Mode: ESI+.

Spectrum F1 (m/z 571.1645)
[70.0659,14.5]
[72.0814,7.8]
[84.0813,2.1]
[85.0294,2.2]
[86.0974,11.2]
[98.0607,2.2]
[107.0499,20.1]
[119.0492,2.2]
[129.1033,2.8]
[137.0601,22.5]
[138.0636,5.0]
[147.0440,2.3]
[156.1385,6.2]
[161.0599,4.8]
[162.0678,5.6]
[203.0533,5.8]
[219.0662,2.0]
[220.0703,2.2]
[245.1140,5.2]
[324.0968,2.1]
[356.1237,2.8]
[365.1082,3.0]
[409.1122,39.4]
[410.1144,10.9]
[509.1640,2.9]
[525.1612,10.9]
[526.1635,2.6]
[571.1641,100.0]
Not annotated. Eluted at 7.6 min.

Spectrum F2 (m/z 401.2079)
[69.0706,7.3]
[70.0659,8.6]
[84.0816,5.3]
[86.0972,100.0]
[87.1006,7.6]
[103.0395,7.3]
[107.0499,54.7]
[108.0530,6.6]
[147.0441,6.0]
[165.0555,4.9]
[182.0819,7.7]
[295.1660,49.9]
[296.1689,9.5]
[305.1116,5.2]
C22H29N2O5+; most likely C22H28N2O5 as [M+H]+. No structure assigned. (p = 0.93). Eluted at 7.7 min.
Peaks: 295.1660 C15H23N2O4+ | 182.0819 C9H12NO3+ | 165.0555 C9H9O3+ | 147.0441 C9H7O2+ | 107.0499 C7H7O+ | 103.0395 C4H7O3+ | 86.0972 C5H12N+ | 84.0816 C5H10N+ | 70.0659 C4H8N+ | 69.0706 C5H9+

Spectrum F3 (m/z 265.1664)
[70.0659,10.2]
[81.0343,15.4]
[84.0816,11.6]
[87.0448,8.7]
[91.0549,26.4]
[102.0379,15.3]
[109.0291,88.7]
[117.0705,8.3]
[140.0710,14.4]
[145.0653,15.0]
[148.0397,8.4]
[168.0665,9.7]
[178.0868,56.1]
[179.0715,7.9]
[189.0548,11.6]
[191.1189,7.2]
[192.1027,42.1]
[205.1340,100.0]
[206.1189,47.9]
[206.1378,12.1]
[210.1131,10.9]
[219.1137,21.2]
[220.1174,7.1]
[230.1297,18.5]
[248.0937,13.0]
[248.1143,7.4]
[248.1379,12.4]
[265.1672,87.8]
Formula only (level 4): C13H20N4O2, [M+H]+. Eluted at 7.7 min.
Peaks: 265.1672 C13H21N4O2+ (precursor) | 230.1297 C13H16N3O+ (loss of H2O + NH3) | 219.1137 C12H15N2O2+ (loss of CH6N2) | 210.1131 C9H14N4O2+• | 206.1189 C12H16NO2+ (loss of CH5N3) | 205.1340 C12H17N2O+ (loss of CH4N2O) | 192.1027 C11H14NO2+ (loss of C2H7N3) | 191.1189 C11H15N2O+ (loss of C2H6N2O) | 178.0868 C10H12NO2+ (loss of C3H9N3) | 148.0397 C8H6NO2+ | 145.0653 C10H9O+ | 140.0710 C7H10NO2+ | 117.0705 C9H9+ | 109.0291 C6H5O2+ | 91.0549 C7H7+ | 87.0448 C4H7O2+ | 84.0816 C5H10N+ | 81.0343 C5H5O+ | 70.0659 C4H8N+

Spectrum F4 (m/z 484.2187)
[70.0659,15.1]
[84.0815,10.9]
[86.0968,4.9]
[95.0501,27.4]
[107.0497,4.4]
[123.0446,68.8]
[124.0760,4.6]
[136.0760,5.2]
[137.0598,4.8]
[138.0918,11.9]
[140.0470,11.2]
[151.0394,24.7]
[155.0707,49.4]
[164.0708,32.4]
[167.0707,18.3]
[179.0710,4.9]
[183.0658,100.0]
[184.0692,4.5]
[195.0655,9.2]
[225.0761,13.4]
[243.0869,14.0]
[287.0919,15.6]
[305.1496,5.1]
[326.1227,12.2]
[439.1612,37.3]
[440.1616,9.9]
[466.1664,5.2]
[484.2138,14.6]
Ion formula C23H34NO10+; adduct and structure open. (p = 0.94). Eluted at 7.8 min.
Peaks: 439.1612 C21H27O10+ (loss of C2H7N) | 243.0869 C11H15O6+ | 225.0761 C11H13O5+ | 195.0655 C10H11O4+ | 183.0658 C9H11O4+ | 179.0710 C10H11O3+ | 167.0707 C9H11O3+ | 164.0708 C9H10NO2+ | 155.0707 C8H11O3+ | 151.0394 C8H7O3+ | 140.0470 C7H8O3+• | 137.0598 C8H9O2+ | 123.0446 C7H7O2+ | 107.0497 C7H7O+ | 95.0501 C6H7O+

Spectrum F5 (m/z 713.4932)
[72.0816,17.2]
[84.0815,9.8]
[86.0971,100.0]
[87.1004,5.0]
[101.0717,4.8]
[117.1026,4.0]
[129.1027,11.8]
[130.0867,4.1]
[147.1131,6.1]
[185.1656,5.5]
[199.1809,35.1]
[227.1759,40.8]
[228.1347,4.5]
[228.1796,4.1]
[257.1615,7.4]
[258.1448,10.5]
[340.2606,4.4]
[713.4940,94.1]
Ion formula C34H65N8O8+; adduct and structure open. (p = 0.99). Eluted at 7.8 min.
Peaks: 713.4940 C34H65N8O8+ (precursor) | 340.2606 C18H34N3O3+ | 258.1448 C9H18N6O3+• | 257.1615 C11H21N4O3+ | 228.1347 C10H18N3O3+ | 227.1759 C12H23N2O2+ | 199.1809 C11H23N2O+ | 185.1656 C10H21N2O+ | 147.1131 C6H15N2O2+ | 130.0867 C6H12NO2+ | 129.1027 C6H13N2O+ | 117.1026 C5H13N2O+ | 101.0717 C4H9N2O+ | 86.0971 C5H12N+ | 84.0815 C5H10N+ | 72.0816 C4H10N+

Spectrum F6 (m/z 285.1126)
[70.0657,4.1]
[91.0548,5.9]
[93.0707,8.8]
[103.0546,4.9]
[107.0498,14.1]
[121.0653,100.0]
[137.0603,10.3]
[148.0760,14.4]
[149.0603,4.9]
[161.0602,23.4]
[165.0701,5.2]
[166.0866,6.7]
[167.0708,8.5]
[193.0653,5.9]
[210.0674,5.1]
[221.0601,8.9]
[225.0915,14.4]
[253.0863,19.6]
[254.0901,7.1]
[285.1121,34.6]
C17H17O4+; most likely C17H16O4 as [M+H]+. No structure assigned. (p = 0.78). Eluted at 7.8 min.
Peaks: 285.1121 C17H17O4+ (precursor) | 253.0863 C16H13O3+ (loss of CH4O) | 225.0915 C15H13O2+ (loss of C2H4O2) | 221.0601 C15H9O2+ (loss of C2H8O2) | 193.0653 C14H9O+ (loss of C3H8O3) | 167.0708 C9H11O3+ | 165.0701 C13H9+ | 161.0602 C10H9O2+ | 149.0603 C9H9O2+ | 137.0603 C8H9O2+ | 121.0653 C8H9O+ | 107.0498 C7H7O+ | 103.0546 C8H7+ | 93.0707 C7H9+ | 91.0548 C7H7+

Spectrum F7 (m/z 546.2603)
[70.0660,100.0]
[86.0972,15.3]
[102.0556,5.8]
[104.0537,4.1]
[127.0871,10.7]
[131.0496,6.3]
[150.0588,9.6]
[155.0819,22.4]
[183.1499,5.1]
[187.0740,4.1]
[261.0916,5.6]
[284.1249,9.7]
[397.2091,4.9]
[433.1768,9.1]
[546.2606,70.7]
C23H40N5O8S+; most likely C23H39N5O8S as [M+H]+. No structure assigned. (p = 0.99). Eluted at 7.8 min.
Peaks: 546.2606 C23H40N5O8S+ (precursor) | 433.1768 C17H29N4O7S+ | 397.2091 C18H29N4O6+ | 284.1249 C12H18N3O5+ | 183.1499 C10H19N2O+ | 155.0819 C7H11N2O2+ | 150.0588 C5H12NO2S+ | 131.0496 C9H7O+ | 127.0871 C6H11N2O+ | 104.0537 C4H10NS+ | 102.0556 C4H8NO2+ | 86.0972 C5H12N+ | 70.0660 C4H8N+

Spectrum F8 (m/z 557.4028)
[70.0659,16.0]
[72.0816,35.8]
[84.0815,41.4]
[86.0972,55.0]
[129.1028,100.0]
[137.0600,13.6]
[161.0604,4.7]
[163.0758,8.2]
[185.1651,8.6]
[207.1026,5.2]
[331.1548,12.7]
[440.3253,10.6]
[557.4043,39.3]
C27H53N6O6+; most likely C27H52N6O6 as [M+H]+. No structure assigned. (p = 0.98). Eluted at 7.8 min.
Peaks: 557.4043 C27H53N6O6+ (precursor) | 440.3253 C22H42N5O4+ | 207.1026 C12H15O3+ | 185.1651 C10H21N2O+ | 163.0758 C10H11O2+ | 161.0604 C10H9O2+ | 137.0600 C8H9O2+ | 129.1028 C6H13N2O+ | 86.0972 C5H12N+ | 84.0815 C5H10N+ | 72.0816 C4H10N+ | 70.0659 C4H8N+

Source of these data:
Organism: Cyrtopodium glutiniferum
Acquired on: Q Exactive Plus
Preparation in this study: Orchid extracts analysed on a Q Exactive Plus mass spectrometer.
Project: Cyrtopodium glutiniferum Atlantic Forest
